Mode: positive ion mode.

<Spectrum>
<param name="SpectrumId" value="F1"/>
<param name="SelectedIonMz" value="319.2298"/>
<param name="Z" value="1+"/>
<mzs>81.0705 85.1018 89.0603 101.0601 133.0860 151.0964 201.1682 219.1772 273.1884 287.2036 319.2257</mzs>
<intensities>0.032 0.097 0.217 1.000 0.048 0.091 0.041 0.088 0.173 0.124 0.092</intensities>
<label>"" "C6H13+" "" "C5H9O2+" "" "" "C12H25S+ (C5H10O3 lost)" "" "C15H29O2S+ (C2H6O lost)" "" ""</label>
</Spectrum>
C17H35O3S+; most likely C17H34O3S as [M+H]+. No structure assigned. Class: Fatty Acyls. tR 10.7 min.
Candidates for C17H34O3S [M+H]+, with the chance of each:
methyl 3-dodecylsulfinylbutanoate, CCCCCCCCCCCCS(=O)C(C)CC(=O)OC, p=18%
methyl 3-dodecylsulfinyl-2-methylpropanoate, CCCCCCCCCCCCS(=O)CC(C)C(=O)OC, p=13%
none of these, p=69%

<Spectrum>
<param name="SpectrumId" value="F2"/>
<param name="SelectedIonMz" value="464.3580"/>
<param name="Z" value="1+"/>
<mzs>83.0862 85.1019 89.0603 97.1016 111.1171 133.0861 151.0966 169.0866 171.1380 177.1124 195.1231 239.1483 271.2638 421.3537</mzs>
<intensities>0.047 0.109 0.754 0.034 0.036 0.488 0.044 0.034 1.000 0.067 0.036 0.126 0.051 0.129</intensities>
<label>"C6H11+" "C6H13+" "" "" "" "" "C6H15O4+" "" "C10H19O2+" "" "" "" "C17H35O2+ (C7H15NO5 lost)" "C23H49O6+ (HNCO lost)"</label>
</Spectrum>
Ion formula probably C24H50NO7+. tR 11.1 min.
Candidates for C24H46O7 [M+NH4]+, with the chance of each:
Tetraethylene glycol di(2-ethylhexanoate), CCCCC(CC)C(=O)OCCOCCOCCOCCOC(=O)C(CC)CCCC, p=9%
2-[2-[2-(2-octanoyloxyethoxy)ethoxy]ethoxy]ethyl octanoate, CCCCCCCC(=O)OCCOCCOCCOCCOC(=O)CCCCCCC, p=7%
none of these, p=84%

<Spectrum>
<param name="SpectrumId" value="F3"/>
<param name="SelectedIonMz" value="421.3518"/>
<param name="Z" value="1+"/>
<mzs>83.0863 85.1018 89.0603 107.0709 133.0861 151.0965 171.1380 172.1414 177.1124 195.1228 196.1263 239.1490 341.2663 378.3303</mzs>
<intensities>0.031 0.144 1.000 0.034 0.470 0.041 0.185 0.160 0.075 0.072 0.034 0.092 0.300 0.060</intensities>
<label>"" "C6H13+" "" "" "" "C6H15O4+" "C10H19O2+" "" "" "C8H19O5+" "" "C10H23O6+ (C13H26 lost)" "" ""</label>
</Spectrum>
Composition C23H49O6+; not identified further. Class: Organooxygen compounds. tR 11.1 min.

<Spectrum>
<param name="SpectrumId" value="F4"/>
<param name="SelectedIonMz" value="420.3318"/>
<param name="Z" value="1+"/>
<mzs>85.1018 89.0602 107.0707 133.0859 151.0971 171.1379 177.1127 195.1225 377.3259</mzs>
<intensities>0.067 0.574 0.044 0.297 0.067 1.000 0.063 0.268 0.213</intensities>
<label>"C6H13+" "" "C4H11O3+" "" "C6H15O4+" "C10H19O2+" "" "C8H19O5+" ""</label>
</Spectrum>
Composition C22H46NO6+; not identified further. tR 11.1 min.
Candidates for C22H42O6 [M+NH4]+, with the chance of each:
Span 40, CCCCCCCCCCCCCCCC(=O)OCC(O)C1OCC(O)C1O, p=6%
Triethylene glycol bis(2-ethylhexanoate), CCCCC(CC)C(=O)OCCOCCOCCOC(=O)C(CC)CCCC, p=4%
none of these, p=90%

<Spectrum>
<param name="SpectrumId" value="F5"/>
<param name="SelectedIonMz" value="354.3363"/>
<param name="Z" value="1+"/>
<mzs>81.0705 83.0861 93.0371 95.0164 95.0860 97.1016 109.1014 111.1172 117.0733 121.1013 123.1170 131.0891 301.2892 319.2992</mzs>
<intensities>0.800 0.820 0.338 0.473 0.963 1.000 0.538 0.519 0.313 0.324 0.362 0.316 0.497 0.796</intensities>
<label>"C6H9+" "C6H11+" "" "" "C7H11+" "C7H13+" "C8H13+" "C8H15+" "" "C9H13+" "C9H15+" "" "C22H37+ (2 H2O + NH3 lost)" ""</label>
</Spectrum>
Composition C22H44NO2+; not identified further. tR 11.3 min.

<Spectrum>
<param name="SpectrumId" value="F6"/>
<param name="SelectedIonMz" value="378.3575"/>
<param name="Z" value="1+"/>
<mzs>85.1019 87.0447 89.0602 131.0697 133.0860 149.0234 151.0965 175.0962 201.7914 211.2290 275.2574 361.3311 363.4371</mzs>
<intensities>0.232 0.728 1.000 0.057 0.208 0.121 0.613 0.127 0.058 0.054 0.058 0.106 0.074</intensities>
<label>"C6H13+" "C4H7O2+" "" "C6H11O3+" "" "" "C6H15O4+" "" "" "" "" "" ""</label>
</Spectrum>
C21H48NO4+; most likely C21H44O4 as [M+NH4]+. No structure assigned. Class: Organooxygen compounds. tR 11.5 min.
Candidates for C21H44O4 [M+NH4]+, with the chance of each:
2-[2-(2-pentadecoxyethoxy)ethoxy]ethanol, CCCCCCCCCCCCCCCOCCOCCOCCO, p=45%
none of these, p=55%

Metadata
Source given for the study: environmental samples
Acquired on: Q Exactive
Preparation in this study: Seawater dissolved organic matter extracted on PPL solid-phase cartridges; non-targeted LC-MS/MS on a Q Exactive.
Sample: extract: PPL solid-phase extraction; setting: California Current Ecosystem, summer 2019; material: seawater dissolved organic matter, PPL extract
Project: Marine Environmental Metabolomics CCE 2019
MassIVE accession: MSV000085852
